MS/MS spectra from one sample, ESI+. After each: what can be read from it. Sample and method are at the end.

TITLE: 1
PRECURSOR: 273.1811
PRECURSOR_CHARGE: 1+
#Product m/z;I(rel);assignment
61.988;2;
81.045;2;C4H5N2+
104.989;2;
193.122;3;C12H17O2+ (loss of CH8N2O2)
210.149;7;C12H20NO2+ (loss of CH5NO2)
211.133;6;C12H19O3+ (loss of CH6N2O)
214.153;2;
219.149;12;C13H19N2O+ (loss of 3 H2O)
237.160;5;C13H21N2O2+ (loss of 2 H2O)
255.171;13;C13H23N2O3+ (loss of H2O)
273.181;100;C13H25N2O4+ precursor
Result: The ion is C13H25N2O4+. Eluted at 2.3 min.

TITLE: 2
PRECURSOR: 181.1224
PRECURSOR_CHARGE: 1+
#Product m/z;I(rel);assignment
79.055;9;C6H7+
93.070;16;C7H9+ (loss of C4H8O2)
107.086;13;C8H11+ (loss of C3H6O2)
111.044;4;
119.085;6;C9H11+ (loss of C2H6O2)
121.065;5;C8H9O+ (loss of C3H8O)
121.101;100;C9H13+ (loss of C2H4O2)
122.105;4;
123.042;7;
123.080;4;
135.080;5;C9H11O+ (loss of C2H6O)
135.107;3;
135.117;10;C10H15+ (loss of CH2O2)
136.076;5;
140.069;11;
149.060;9;
163.112;26;C11H15O+ (loss of H2O)
176.981;11;
181.122;19;C11H17O2+ precursor
Result: The ion is C11H17O2+. Eluted at 2.4 min.

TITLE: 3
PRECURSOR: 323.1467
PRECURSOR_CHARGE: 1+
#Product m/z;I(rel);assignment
67.907;4;
265.106;12;C12H18NaO5+ (loss of C3H6O)
289.348;4;
305.136;8;C15H22NaO5+ (loss of H2O)
323.147;100;C15H24NaO6+ precursor
Result: The ion is C15H24NaO6+. Eluted at 2.7 min.

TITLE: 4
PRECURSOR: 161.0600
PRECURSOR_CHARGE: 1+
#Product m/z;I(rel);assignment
71.071;3;
72.081;12;
79.023;3;
84.960;6;
91.054;5;C7H7+ (loss of C3H2O2)
100.986;3;
105.070;29;C8H9+ (loss of C2O2)
119.085;14;
126.877;4;
133.065;44;C9H9O+ (loss of CO)
133.101;7;
137.987;7;
151.925;4;
161.060;100;C10H9O2+ precursor
Result: The ion is C10H9O2+. Eluted at 2.3 min.

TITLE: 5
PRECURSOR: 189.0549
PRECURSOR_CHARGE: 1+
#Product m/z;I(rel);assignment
76.045;2;
105.070;4;
119.086;3;
133.065;26;C9H9O+ (loss of C2O2)
147.044;2;
161.060;100;C10H9O2+ (loss of CO)
162.063;4;
178.934;3;
189.055;19;C11H9O3+ precursor
Result: The ion is C11H9O3+. Eluted at 2.3 min.

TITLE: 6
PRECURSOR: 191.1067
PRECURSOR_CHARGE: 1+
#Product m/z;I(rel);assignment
59.906;4;
79.054;7;C6H7+
91.054;7;C7H7+
93.070;11;C7H9+ (loss of C5H6O2)
105.070;11;C8H9+ (loss of C4H6O2)
107.049;8;C7H7O+ (loss of C5H8O)
107.086;12;C8H11+ (loss of C4H4O2)
117.070;11;C9H9+ (loss of C3H6O2)
119.086;13;C9H11+ (loss of C3H4O2)
121.065;8;C8H9O+ (loss of C4H6O)
121.101;8;C9H13+ (loss of C3H2O2)
129.831;4;
131.086;43;C10H11+ (loss of C2H4O2)
135.117;26;C10H15+ (loss of C2O2)
143.085;4;
144.080;5;
145.065;9;C10H9O+ (loss of C2H6O)
145.101;47;C11H13+ (loss of CH2O2)
147.080;7;C10H11O+ (loss of C2H4O)
149.096;31;C10H13O+ (loss of C2H2O)
163.112;100;C11H15O+ (loss of CO)
167.108;5;
167.977;12;
173.059;5;
173.096;17;C12H13O+ (loss of H2O)
173.132;5;
185.798;5;
191.107;62;C12H15O2+ precursor
Result: The ion is C12H15O2+. Eluted at 2.7 min.

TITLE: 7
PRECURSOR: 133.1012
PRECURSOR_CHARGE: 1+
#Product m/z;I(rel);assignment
72.937;7;
79.055;4;C6H7+ (loss of C4H6)
90.948;4;
91.054;23;C7H7+ (loss of C3H6)
98.007;5;
105.070;85;C8H9+ (loss of C2H4)
106.073;4;
114.965;4;
115.964;5;
131.086;5;
133.101;100;C10H13+ precursor
Result: The ion is C10H13+. Possibly formed in the source. Eluted at 2.6 min.

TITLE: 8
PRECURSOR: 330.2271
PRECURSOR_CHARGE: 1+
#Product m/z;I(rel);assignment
58.074;4;
66.079;4;
72.081;5;C4H10N+
73.904;4;
76.076;11;C3H10NO+
81.070;7;C6H9+
84.081;5;C5H10N+
84.909;4;
116.107;100;C6H14NO+
123.044;5;C7H7O2+
123.117;21;C9H15+
127.098;4;
190.049;6;
190.123;5;
307.202;5;
330.228;43;C17H32NO5+ precursor
Result: Ion C17H32NO5+, likely [M+H]+ of C17H31NO5; structure open. Class: Fatty Acyls. Eluted at 2.5 min.
Chance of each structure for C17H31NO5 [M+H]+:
  COCCN1C(C)(C)CC(OC(=O)CCCC(=O)O)CC1(C)C (in silico) 0.09
  COCCN1C(C)(C)CC(OC(=O)CCC(=O)OC)CC1(C)C (in silico) 0.06
  something else 0.85

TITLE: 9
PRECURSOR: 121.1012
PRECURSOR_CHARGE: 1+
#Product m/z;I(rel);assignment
55.018;2;
55.055;4;C4H7+ (loss of C5H6)
62.929;2;
67.055;28;C5H7+ (loss of C4H6)
78.997;3;
79.054;63;C6H7+ (loss of C3H6)
80.945;2;
91.054;6;C7H7+ (loss of C2H6)
93.070;79;C7H9+ (loss of C2H4)
94.073;3;
95.049;4;
97.008;21;
99.003;3;
103.054;4;
104.009;2;
105.070;7;C8H9+ (loss of CH4)
116.966;8;
119.086;2;
121.101;100;C9H13+ precursor
Result: The ion is C9H13+. Eluted at 2.6 min.

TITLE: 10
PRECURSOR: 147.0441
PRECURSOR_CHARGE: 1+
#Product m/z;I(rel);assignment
91.054;36;C7H7+ (loss of C2O2)
97.008;3;
105.070;3;
119.049;100;C8H7O+ (loss of CO)
119.085;4;
120.053;4;
122.019;4;
123.964;5;
124.015;57;
130.029;3;
142.026;7;
147.044;89;C9H7O2+ precursor
Result: The ion is C9H7O2+. Eluted at 2.5 min.

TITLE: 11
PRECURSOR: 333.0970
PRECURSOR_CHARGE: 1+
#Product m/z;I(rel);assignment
83.896;4;
87.055;4;
116.005;5;
138.091;4;
163.039;4;C9H7O3+
173.129;8;
213.090;5;
223.074;6;
241.086;100;C15H13O3+ (loss of C2H4O4)
242.090;10;
269.082;13;C16H13O4+ (loss of CH2O2 + H2O)
287.092;64;C16H15O5+ (loss of CH2O2)
288.096;9;
314.826;4;
Result: Ion C17H17O7+, likely [M+H]+ of C17H16O7; structure open. Eluted at 2.6 min.

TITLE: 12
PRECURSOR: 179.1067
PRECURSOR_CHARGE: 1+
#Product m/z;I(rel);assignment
91.054;20;C7H7+ (loss of C4H8O2)
93.070;2;C7H9+ (loss of C4H6O2)
105.070;8;C8H9+ (loss of C3H6O2)
107.086;3;C8H11+ (loss of C3H4O2)
117.070;7;C9H9+ (loss of C2H6O2)
119.049;3;
119.086;100;C9H11+ (loss of C2H4O2)
120.089;6;
133.101;36;C10H13+ (loss of CH2O2)
137.060;3;C8H9O2+ (loss of C3H6)
137.096;14;C9H13O+ (loss of C2H2O)
151.112;2;
161.096;16;C11H13O+ (loss of H2O)
179.107;29;C11H15O2+ precursor
Result: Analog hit: 3-hydroxy-4,6-nonadienoic acid | CCC=CC=CC(O)CC(=O)O | [M+H-H2O]+ | delta +26.0157 | +C2H2. (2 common, 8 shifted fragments) That gives C11H15O2+. Likely change: C2H2 more (two carbons and a double bond). The link is tentative. Eluted at 2.7 min.

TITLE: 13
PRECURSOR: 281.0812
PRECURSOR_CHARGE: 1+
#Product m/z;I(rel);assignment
59.001;2;
82.973;3;
211.074;5;
221.101;4;
223.094;5;
235.077;6;C16H11O2+ (loss of CH2O2)
253.087;15;
263.070;100;C17H11O3+ (loss of H2O)
263.127;6;
264.074;10;
281.080;65;C17H13O4+ precursor
Result: Ion C17H13O4+, likely [M+H]+ of C17H12O4; structure open. Eluted at 2.6 min.

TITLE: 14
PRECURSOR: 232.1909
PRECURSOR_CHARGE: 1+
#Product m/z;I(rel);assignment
55.055;9;C4H7+
72.081;19;C4H10N+
84.081;23;C5H10N+
86.096;9;C5H12N+
100.076;7;C5H10NO+
101.060;11;C5H9O2+
112.076;35;C6H10NO+
114.128;14;C7H16N+
130.086;13;C6H12NO2+
132.138;5;C7H18NO+
196.170;13;C12H22NO+ (loss of 2 H2O)
214.180;41;C12H24NO2+ (loss of H2O)
222.067;5;
232.191;100;C12H26NO3+ precursor
Result: Ion C12H26NO3+, likely [M+H]+ of C12H25NO3; structure open. Eluted at 2.6 min.

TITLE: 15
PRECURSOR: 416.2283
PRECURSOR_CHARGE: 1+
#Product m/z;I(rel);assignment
58.066;3;
81.070;13;C6H9+
84.081;11;C5H10N+
84.939;3;
89.060;16;C4H9O2+
102.092;8;C5H12NO+
115.039;11;C5H7O3+
123.117;40;C9H15+
133.086;9;C6H13O3+
145.050;22;C6H9O4+
159.065;9;C7H11O4+
162.075;4;C6H12NO4+
165.977;3;
176.092;4;
202.107;100;C9H16NO4+
203.111;6;
216.123;54;C10H18NO4+
217.126;4;
227.257;3;
228.121;4;
293.359;3;
416.227;57;C20H34NO8+ precursor
Result: Ion C20H34NO8+, likely [M+H]+ of C20H33NO8; structure open. Eluted at 2.6 min.

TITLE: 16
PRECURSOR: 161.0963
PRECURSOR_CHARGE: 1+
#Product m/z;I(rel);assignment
56.965;10;
58.087;7;
69.070;13;C5H9+ (loss of C6H4O)
72.081;25;
78.048;7;
81.070;12;C6H9+ (loss of C5H4O)
84.038;9;
84.960;23;
91.054;26;C7H7+ (loss of C4H6O)
93.070;8;C7H9+ (loss of C4H4O)
105.070;86;C8H9+ (loss of C3H4O)
114.969;8;
116.023;7;
119.086;100;C9H11+ (loss of C2H2O)
133.065;12;C9H9O+ (loss of C2H4)
133.102;46;C10H13+ (loss of CO)
143.086;14;C11H11+ (loss of H2O)
146.072;8;
148.844;8;
161.096;46;C11H13O+ precursor
Result: The ion is C11H13O+. Eluted at 2.7 min.

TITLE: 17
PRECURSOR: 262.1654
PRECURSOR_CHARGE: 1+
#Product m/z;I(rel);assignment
70.066;3;
88.039;10;C3H6NO2+
116.071;17;C5H10NO2+
120.081;12;C8H10N+
138.128;3;
166.123;14;C10H16NO+ (loss of C2H8O4)
168.922;3;
182.155;13;C11H20NO+ (loss of CH4O4)
184.133;100;C10H18NO2+ (loss of C2H6O3)
185.137;6;
191.107;4;
202.144;4;C10H20NO3+ (loss of C2H4O2)
208.133;5;C12H18NO2+ (loss of 3 H2O)
226.110;3;
226.144;18;C12H20NO3+ (loss of 2 H2O)
244.156;7;
262.165;32;C12H24NO5+ precursor
Result: Ion C12H24NO5+, likely [M+H]+ of C12H23NO5; structure open. Eluted at 2.1 min.

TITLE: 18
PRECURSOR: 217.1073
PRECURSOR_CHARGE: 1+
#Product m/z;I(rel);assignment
55.055;7;C4H7+
83.049;15;C5H7O+
83.086;4;C6H11+
85.065;5;C5H9O+
87.044;4;
89.024;4;C3H5O3+
89.060;6;C4H9O2+
101.060;8;C5H9O2+
111.044;41;C6H7O2+
113.060;3;
127.076;6;C7H11O2+ (loss of C3H6O3)
129.055;13;C6H9O3+ (loss of C4H8O2)
155.070;100;C8H11O3+ (loss of C2H6O2)
156.074;4;
157.026;3;
173.081;42;C8H13O4+ (loss of C2H4O)
174.083;2;
199.096;6;C10H15O4+ (loss of H2O)
217.107;59;C10H17O5+ precursor
Result: The ion is C10H17O5+. Eluted at 2.7 min.

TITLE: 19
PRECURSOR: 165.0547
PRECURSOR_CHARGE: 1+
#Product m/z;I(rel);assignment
72.045;19;
80.945;2;
81.070;2;
91.054;5;C7H7+ (loss of C2H2O3)
93.070;3;
95.049;3;
95.086;3;
105.070;3;
109.065;2;
109.101;7;
116.966;4;
119.049;22;C8H7O+ (loss of CH2O2)
119.086;5;
123.044;3;
123.081;4;
124.087;2;
137.096;12;
139.982;2;
141.978;19;
142.967;5;
147.044;100;C9H7O2+ (loss of H2O)
147.080;6;
148.047;5;
165.055;6;C9H9O3+ precursor
Result: The ion is C9H9O3+. Class: Cinnamic acids and derivatives. Eluted at 2.5 min.

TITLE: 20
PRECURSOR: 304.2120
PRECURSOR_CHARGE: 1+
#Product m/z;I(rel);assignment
55.055;5;C4H7+
56.050;2;C3H6N+
67.055;2;C5H7+
81.070;5;C6H9+
83.049;2;C5H7O+
84.081;10;C5H10N+
91.054;2;C7H7+
100.076;9;C5H10NO+
101.060;6;C5H9O2+
107.086;1;C8H11+
109.101;2;C8H13+
112.076;18;C6H10NO+
123.117;2;C9H15+
130.086;13;C6H12NO2+
133.101;4;C10H13+
138.092;2;C8H12NO+
142.087;1;C7H12NO2+
151.112;11;C10H15O+
162.055;8;
163.058;7;
168.138;8;C10H18NO+
186.149;3;C10H20NO2+
250.180;13;C15H24NO2+ (loss of 3 H2O)
251.184;2;
268.191;2;C15H26NO3+ (loss of 2 H2O)
286.202;26;C15H28NO4+ (loss of H2O)
287.203;2;
304.212;100;C15H30NO5+ precursor
Result: Ion C15H30NO5+, likely [M+H]+ of C15H29NO5; structure open. Class: Fatty Acyls. Eluted at 2.6 min.
Chance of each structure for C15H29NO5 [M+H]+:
  O=C(O)CCCCCCCC(O)CNCCCCC(=O)O (in silico) 0.11
  something else 0.89

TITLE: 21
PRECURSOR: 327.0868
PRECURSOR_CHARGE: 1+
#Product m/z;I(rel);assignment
64.085;2;
107.049;4;C7H7O+
123.044;4;C7H7O2+
137.023;5;C7H5O3+
145.065;4;
145.870;2;
147.043;3;
155.034;3;
161.059;2;
189.055;3;
207.081;3;
219.081;5;C16H11O+
235.075;9;C16H11O2+ (loss of C2H4O4)
237.091;4;C16H13O2+ (loss of C2H2O4)
239.069;3;
253.086;9;C16H13O3+ (loss of C2H2O3)
262.003;2;
263.071;86;C17H11O3+ (loss of CH2O2 + H2O)
264.074;9;
265.086;11;C17H13O3+ (loss of CH2O3)
279.065;6;C17H11O4+ (loss of CH4O2)
281.081;100;C17H13O4+ (loss of CH2O2)
282.085;12;
291.067;6;
301.065;3;
309.076;26;C18H13O5+ (loss of H2O)
327.087;30;C18H15O6+ precursor
Result: Ion C18H15O6+, likely [M+H]+ of C18H14O6; structure open. Eluted at 2.6 min.

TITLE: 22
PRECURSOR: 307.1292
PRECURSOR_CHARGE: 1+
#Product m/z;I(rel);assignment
99.043;1;C5H7O2+
123.835;1;
140.070;2;C7H10NO2+
168.065;2;C8H10NO3+
174.091;1;C11H12NO+
178.086;7;C10H12NO2+
188.069;1;
196.034;1;
202.086;2;C12H12NO2+
205.097;2;C11H13N2O2+
206.081;3;C11H12NO3+
219.113;2;C12H15N2O2+ (loss of C3H4O3)
230.081;3;C13H12NO3+ (loss of C2H7NO2)
244.097;1;C14H14NO3+ (loss of CH5NO2)
247.108;10;C13H15N2O3+ (loss of C2H4O2)
248.113;2;
261.123;2;C14H17N2O3+ (loss of CH2O2)
265.093;1;
265.119;17;C13H17N2O4+ (loss of C2H2O)
266.120;2;
289.118;14;C15H17N2O4+ (loss of H2O)
307.128;100;C15H19N2O5+ precursor
Result: Ion C15H19N2O5+, likely [M+H]+ of C15H18N2O5; structure open. Eluted at 2.7 min.

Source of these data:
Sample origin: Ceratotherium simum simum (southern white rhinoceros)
Instrument: Q Exactive
Material: feces
Extract: methanol-water (1:1)
Sex: male
Method: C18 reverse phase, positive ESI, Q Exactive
Health: healthy
Data set: SD Zoo - Rhino fecal samples 2019
Keywords: Rhino, fecal
Accession: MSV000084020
